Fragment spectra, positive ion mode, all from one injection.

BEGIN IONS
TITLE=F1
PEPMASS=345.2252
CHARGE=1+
105.0346 21
109.1000 126 C8H13+
155.1059 199 C9H15O2+
163.0738 56 C10H11O2+
172.1331 20
173.1168 999 C9H17O3+
174.1196 98
END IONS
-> The ion is C18H33O6+. Confidence 0.96. Elutes at 3.3 min.

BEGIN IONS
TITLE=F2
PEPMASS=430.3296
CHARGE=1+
97.0977 35
105.0702 32
113.0673 31
120.0629 76
120.0808 303 C8H10N+
131.0470 60
135.1161 28
141.1163 32
146.0368 29
147.0531 42
149.0623 46
153.1034 34
166.0862 999 C9H12NO2+
167.0856 132 C13H11+
201.1573 33
233.1523 27
241.1675 32
258.1252 27
289.2071 27
294.1756 27
298.2707 118
303.2217 31
384.3076 27
384.3329 31
411.3375 58
412.3012 38
428.3791 35
430.3307 277 precursor
END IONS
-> The ion is C27H44NO3+. Confidence 0.98. Elutes at 7.7 min.

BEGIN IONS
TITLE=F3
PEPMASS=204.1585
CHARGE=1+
95.0878 9
102.0555 28 C4H8NO2+
111.0474 5
126.1273 29 C8H16N+ (loss of C2H6O3)
137.0975 6
143.1231 6
144.1371 123 C8H18NO+ (loss of C2H4O2)
145.1414 11
167.0701 25
168.1386 9 C10H18NO+ (loss of 2 H2O)
185.0783 6
185.1338 5
186.1470 154 C10H20NO2+ (loss of H2O)
187.1512 8
204.1588 999 precursor
END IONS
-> Ion C10H22NO3+, likely [M+H]+ of C10H21NO3; structure open. Confidence 0.98. Elutes at 2.1 min.

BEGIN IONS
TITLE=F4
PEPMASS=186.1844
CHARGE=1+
88.1086 7
99.0782 5
111.0765 10
112.1064 5
116.1083 102 C6H14NO+ (loss of C5H10)
117.1103 20
125.0975 5
158.0704 5
163.1152 6
168.0990 8
186.1840 999 precursor
END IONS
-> Ion C11H24NO+, likely [M+H]+ of C11H23NO; structure open. Confidence 0.95. Elutes at 4.7 min.
Ranked candidates for C11H23NO [M+H]+: N-pentylhexanamide, CCCCCNC(=O)CCCCC 0.16 | 4-methyl-N-pentylpentanamide, CCCCCNC(=O)CCC(C)C 0.04 | not listed 0.80

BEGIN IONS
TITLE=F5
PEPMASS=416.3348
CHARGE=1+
114.1278 215 C7H16N+
115.1346 36
119.0855 255 C9H11+
120.0919 50
128.1036 28
135.0823 61 C9H11O+
141.1265 59 C9H17O+
144.0648 30
170.1030 41
172.0882 37
186.1120 78 C9H16NO3+
198.1828 28
228.1969 86 C13H26NO2+
242.1769 170 C13H24NO3+
242.2083 34
243.1815 47
244.1849 45
246.2246 51
254.2467 999 C16H32NO+
255.2482 137
276.1937 78
396.2587 30
398.2684 56
398.3224 142 C23H44NO4+ (loss of H2O)
399.3278 59
414.2676 45
414.3133 38
416.3373 539 precursor
END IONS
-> C23H46NO5+ fits the precursor and fragments; [M+H]+ of C23H45NO5. Structure not assigned. Elutes at 5.2 min.

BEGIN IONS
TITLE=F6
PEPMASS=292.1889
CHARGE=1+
95.0477 25
105.0447 22
105.0705 180 C8H9+
132.0806 167 C9H10N+
133.0873 38
137.0793 35
149.0999 21
178.0856 988 C10H12NO2+
179.0872 87
223.1363 24
234.1846 21
246.1842 43 C16H24NO+ (loss of CH2O2)
247.1894 22
255.1632 53
273.1491 50
273.1786 44
274.1868 29
275.2010 22
290.1805 28
292.1902 999 precursor
END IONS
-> Ion C17H26NO3+, likely [M+H]+ of C17H25NO3; structure open. Confidence 0.86. Elutes at 3.7 min.
Ranked candidates for C17H25NO3 [M+H]+: CCCCCC(=O)CC(NCCc1ccccc1)C(=O)O (in silico) 0.18 | not listed 0.82

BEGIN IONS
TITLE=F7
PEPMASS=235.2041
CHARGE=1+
91.0556 34 C7H7+
95.0879 107
96.0836 27
97.0617 19
99.0845 24
99.1196 29
105.0705 25 C8H9+
107.0757 18
109.1002 28 C8H13+
111.0464 18
119.0530 18
119.0680 18
121.1032 22
123.1198 39
133.1021 45 C10H13+
134.1067 19
135.1134 26
137.1282 25
147.1182 73 C11H15+ (loss of C5H12O)
151.1425 29
175.1492 30 C13H19+ (loss of C3H8O)
177.1212 25
177.1599 24
191.1862 36
217.1934 291 C16H25+ (loss of H2O)
218.2041 26
233.0512 20
235.2051 999 precursor
END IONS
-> The ion is C16H27O+. Confidence 0.91. Elutes at 5.6 min.

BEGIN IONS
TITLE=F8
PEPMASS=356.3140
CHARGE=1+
86.0970 85 C5H12N+
95.0704 45
95.0842 135 C7H11+
97.0986 64
109.1034 101
118.0412 65
118.0853 999 C5H12NO2+
119.0915 87
121.0940 47
123.1039 52
125.1370 61
194.1128 39
195.1803 49
217.1905 43
239.2371 39
247.2391 132
265.2473 348
266.2534 44
283.2615 42 C18H35O2+ (loss of C3H7NO)
298.2694 48
310.3095 89 C20H40NO+ (loss of CH2O2)
338.2926 88
338.3180 90
339.2884 248 C21H39O3+ (loss of NH3)
339.3351 41
340.2690 42
340.3014 43
356.3131 491 precursor
END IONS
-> Ion C21H42NO3+, likely [M+H]+ of C21H41NO3; structure open. Confidence 0.92. Elutes at 7.4 min.
Ranked candidates for C21H41NO3 [M+H]+: N-Palmitoyl valine, CCCCCCCCCCCCCCCC(=O)NC(C(=O)O)C(C)C 0.10 | not listed 0.90

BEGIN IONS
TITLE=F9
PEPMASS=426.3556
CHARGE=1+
97.1014 84 C7H13+
99.0809 218 C6H11O+
121.0992 45
123.1172 74 C9H15+
139.1135 35
142.1589 36
144.1010 63 C7H14NO2+
155.1133 47
181.1452 39
191.1747 52
237.2541 136
247.2397 134 C18H31+
265.2507 999 C18H33O+
266.2604 101
267.2641 60
279.2294 55 C18H31O2+
282.2516 39
282.2794 125 C18H36NO+
283.2650 259 C18H35O2+
284.2788 36
292.1820 47
292.2643 681 C19H34NO+
293.2687 129
381.3345 79 C24H45O3+ (loss of CH3NO)
408.3462 711 C25H46NO3+ (loss of H2O)
409.3515 203
424.3332 41
424.3603 46
END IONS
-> The ion is C25H48NO4+. Confidence 0.99. Elutes at 7.6 min.

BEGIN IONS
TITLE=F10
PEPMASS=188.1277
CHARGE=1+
97.1003 26
125.0980 47
142.1214 31
153.0901 22
170.1170 999 C9H16NO2+ (loss of H2O)
171.1214 113
188.1263 128 precursor
END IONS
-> Ion C9H18NO3+, likely [M+H]+ of C9H17NO3; structure open. Class: Fatty Acyls. Confidence 0.98. Elutes at 2.5 min.
Ranked candidates for C9H17NO3 [M+H]+: 9-amino-9-oxononanoic acid, NC(=O)CCCCCCCC(=O)O 0.31 | 3-(2-amino-2-oxoethyl)-5-methylhexanoic acid, CC(C)CC(CC(N)=O)CC(=O)O 0.05 | not listed 0.64

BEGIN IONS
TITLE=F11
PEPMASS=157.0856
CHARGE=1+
83.0868 620 C6H11+ (loss of C2H2O3)
84.0903 26
87.0810 37
93.0676 27
95.0871 39
111.0795 999 C7H11O+ (loss of CH2O2)
112.0833 84
121.0686 27
129.0914 288 C7H13O2+ (loss of CO)
130.0963 30
139.0768 80 C8H11O2+ (loss of H2O)
157.0860 315 precursor
END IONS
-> The ion is C8H13O3+. Confidence 1.00. Elutes at 2.6 min.

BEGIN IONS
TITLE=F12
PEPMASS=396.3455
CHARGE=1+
86.0964 228 C5H12N+
123.1198 21
132.1028 999 C6H14NO2+
133.1045 48
265.2556 46
350.3398 117 C23H44NO+ (loss of CH2O2)
351.3388 26
378.3337 98 C24H44NO2+ (loss of H2O)
379.3409 45
396.3452 993 precursor
END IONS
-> Lipid FA 18:1 amide of leucine (C24H45NO3, [M+H]+), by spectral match. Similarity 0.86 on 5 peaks. Elutes at 7.7 min.

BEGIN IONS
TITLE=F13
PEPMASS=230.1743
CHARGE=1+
166.1599 58 C11H20N+ (loss of CH2O2 + H2O)
172.1664 29
184.1689 998 C11H22NO+ (loss of CH2O2)
185.1743 105
214.1727 30
230.1741 999 precursor
END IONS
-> Ion C12H24NO3+, likely [M+H]+ of C12H23NO3; structure open. Confidence 0.99. Elutes at 2.7 min.

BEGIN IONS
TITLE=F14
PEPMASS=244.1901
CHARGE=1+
99.0824 87
100.1110 71 C6H14N+
104.0765 59
108.0593 62
127.0972 52
135.0837 65
146.0094 29
146.0267 40
146.1160 999 C7H16NO2+ (loss of C6H10O)
147.1125 53
153.0931 32
191.1864 46
197.1135 49
198.1830 45
207.1357 56
211.1387 52
225.1179 46
226.0763 65
226.1847 120
242.1480 80
244.1897 942 precursor
END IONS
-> The ion is C13H26NO3+. Confidence 0.91. Elutes at 4.7 min.

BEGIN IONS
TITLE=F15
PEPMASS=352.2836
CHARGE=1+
85.0621 23
97.0589 24
97.1011 21 C7H13+
122.0664 20
123.1199 24
139.1118 25 C9H15O+
161.0947 19 C11H13O+
178.1407 20
183.1011 20 C10H15O3+
226.1752 20
239.2205 20
250.1355 21
267.1813 20
277.2172 37 C18H29O2+ (loss of C3H9NO)
278.2414 48
279.1868 21
279.2322 31 C18H31O2+ (loss of C3H7NO)
293.2113 135 C18H29O3+ (loss of C3H9N)
296.2467 42
308.2493 25
308.2960 127 C20H38NO+ (loss of CO2)
309.2914 42
316.2679 20
334.2723 117 C21H36NO2+ (loss of H2O)
335.2591 73 C21H35O3+ (loss of NH3)
350.2402 24
350.3362 92
352.2826 999 precursor
END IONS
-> The ion is C21H38NO3+. Confidence 0.92. Elutes at 7.1 min.

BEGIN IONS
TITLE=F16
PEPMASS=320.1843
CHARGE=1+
100.0410 57 C4H6NO2+
105.0690 640 C8H9+
106.0743 62
109.0890 63
109.0964 64
122.0971 146 C8H12N+
137.8638 53
171.1002 99 C9H15O3+
173.0966 73 C12H13O+
189.1125 331 C9H17O4+
190.1094 142 C8H16NO4+
195.0672 62 C10H11O4+
198.1495 55 C11H20NO2+
236.1044 51
249.1058 60
251.1902 64
256.1763 98
257.1310 67
273.1606 70
274.1769 289
275.1735 73
293.1388 76
301.2154 84
302.0557 68
302.1722 999 C18H24NO3+ (loss of H2O)
303.1808 309
303.2334 100
318.2076 57
END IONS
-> Ion C18H26NO4+, likely [M+H]+ of C18H25NO4; structure open. Confidence 0.80. Elutes at 4.8 min.

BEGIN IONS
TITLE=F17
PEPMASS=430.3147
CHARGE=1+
84.0449 28
95.0855 44 C7H11+
102.0556 61 C4H8NO2+
109.1011 53 C8H13+
130.0484 301 C5H8NO3+
131.0535 32
148.0594 481 C5H10NO4+
149.1354 29
247.2358 35
265.2476 63
394.2953 70 C23H40NO4+ (loss of 2 H2O)
395.2950 24
412.3014 999 C23H42NO5+ (loss of H2O)
413.2328 32
413.3088 269
414.3147 29
428.2714 26
430.3211 32 precursor
END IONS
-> Ion C23H44NO6+, likely [M+H]+ of C23H43NO6; structure open. Confidence 0.97. Elutes at 5.6 min.
Ranked candidates for C23H43NO6 [M+H]+: 2-(12-hydroxyoctadecanoylamino)pentanedioic acid, CCCCCCC(O)CCCCCCCCCCC(=O)NC(CCC(=O)O)C(=O)O 0.30 | 3-hydroxyoctadecanoyl glutamic acid, CCCCCCCCCCCCCCCC(O)CC(=O)NC(CCC(=O)O)C(=O)O (in silico) 0.09 | not listed 0.61

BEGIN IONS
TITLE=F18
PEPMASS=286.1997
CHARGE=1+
88.0411 36
97.1017 63 C7H13+
98.1016 25
99.0790 24
100.0385 21
107.0833 29
109.1008 39
125.0960 85 C8H13O+
126.0972 20
135.0859 32
141.0686 21
143.0997 24
152.1087 27
170.1210 56
171.1003 144 C9H15O3+
188.1266 33
189.1110 697 C9H17O4+ (loss of C6H11N)
190.1196 48
222.1873 63 C14H24NO+ (loss of CH2O2 + H2O)
240.1946 170 C14H26NO2+ (loss of CH2O2)
241.2053 21
250.1739 67
251.1995 53
267.1918 31
268.1880 999 C15H26NO3+ (loss of H2O)
269.1935 140
270.1969 24
286.2001 250 precursor
END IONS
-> The ion is C15H28NO4+. Confidence 1.00. Elutes at 4.8 min.

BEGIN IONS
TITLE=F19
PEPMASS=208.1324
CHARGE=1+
88.0711 21
93.0729 16
103.0580 29
104.0518 22
106.0690 18
107.0557 17
107.0839 23
109.1046 33
120.0818 19
121.0651 650 C8H9O+ (loss of C4H9NO)
122.0293 25
127.0768 18
127.1002 22
137.0170 26
138.0911 396 C8H12NO+ (loss of C4H6O)
139.0855 26
140.0893 18
148.0785 81
149.0938 18
151.0778 16
151.1110 29 C10H15O+ (loss of C2H3NO)
164.0112 23
173.1215 18
173.1359 18
181.1223 22
190.0464 23
191.1437 29
208.1339 999 precursor
END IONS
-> The ion is C12H18NO2+. Confidence 1.00. Elutes at 2.9 min.

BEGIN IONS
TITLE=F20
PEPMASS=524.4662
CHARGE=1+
88.1163 44
95.0877 136
111.1170 80 C8H15+
135.1507 48
137.0968 63 C9H13O+
155.1137 46
165.0580 46
176.0678 41
187.1271 43
210.1952 43
224.1985 999 C14H26NO+
225.1996 153
226.1976 45
242.2071 504
243.1819 50
243.2057 101
251.1940 46
258.1904 52
260.2208 918 C14H30NO3+
261.2204 135 C18H29O+
265.2487 44
295.2595 56
355.2791 52
506.1320 42
506.4563 395 C32H60NO3+ (loss of H2O)
507.4323 111
522.3895 45
524.4629 799 precursor
END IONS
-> The ion is C32H62NO4+. Confidence 1.00. Elutes at 8.8 min.

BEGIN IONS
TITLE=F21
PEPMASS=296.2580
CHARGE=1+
95.0866 138 C7H11+
97.1014 142 C7H13+
107.0867 129 C8H11+
109.1017 129 C8H13+
111.1155 113 C8H15+
121.1032 123
125.0971 140 C8H13O+
135.1169 96 C10H15+
149.1312 96 C11H17+
151.1102 109 C10H15O+
153.1292 123 C10H17O+
167.1426 146 C11H19O+
179.1461 159
181.1591 85 C12H21O+
183.1362 95 C11H19O2+
185.1475 88
189.1121 159
219.2107 396 C16H27+ (loss of C2H7NO2)
237.2204 999 C16H29O+ (loss of C2H5NO)
238.2227 151
245.2223 145
255.2298 642 C16H31O2+ (loss of C2H3N)
256.2390 120
256.2661 146
263.2364 195
277.2151 558
278.2166 146
279.2292 322 C18H31O2+ (loss of NH3)
END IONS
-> The ion is C18H34NO2+. Confidence 0.96. Elutes at 7.1 min.

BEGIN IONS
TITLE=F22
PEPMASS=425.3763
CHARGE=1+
95.0885 207
107.0817 76
110.1004 81
123.1176 69 C9H15+
163.1476 151 C12H19+
175.1480 164 C13H19+
179.1436 72 C12H19O+
187.1458 81
189.1621 200 C14H21+
191.1736 146
203.1795 76 C15H23+
205.1939 424 C15H25+
217.1894 142
221.1855 117
237.0521 69
245.2220 98
257.2249 93 C19H29+
261.2228 99 C18H29O+
269.2273 78 C20H29+
271.2419 152 C20H31+
329.2525 83
329.2860 97 C23H37O+ (loss of C7H12)
330.2947 115
407.3563 209
408.3590 129
423.3173 66
423.3505 135
425.3765 999 precursor
END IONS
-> The ion is C30H49O+. Confidence 0.99. Elutes at 8.3 min.
Ranked candidates: Protopanaxadiol, CC(C)=CCCC(C)(O)C1CCC2(C)C1C(O)CC1C3(C)CCC(O)C(C)(C)C3CCC12C as [M+H-2H2O]+ 0.24 | C=C(CCC=C(C)C)C1CCC2(C)C1C(O)CC1C3(C)CCC(O)C(C)(C)C3CCC12C as [M+H-H2O]+ 0.04 | not listed 0.72

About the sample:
Organism or sample type: Homo sapiens
Mass spectrometer: maXis
Study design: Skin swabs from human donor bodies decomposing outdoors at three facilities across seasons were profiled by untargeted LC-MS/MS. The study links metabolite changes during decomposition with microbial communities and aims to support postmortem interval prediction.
Treatment: decomposition of donor body outdoors
Clinical group: deceased
Material: skin swab
Method: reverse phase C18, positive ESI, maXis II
Extract: 80% methanol
Dataset: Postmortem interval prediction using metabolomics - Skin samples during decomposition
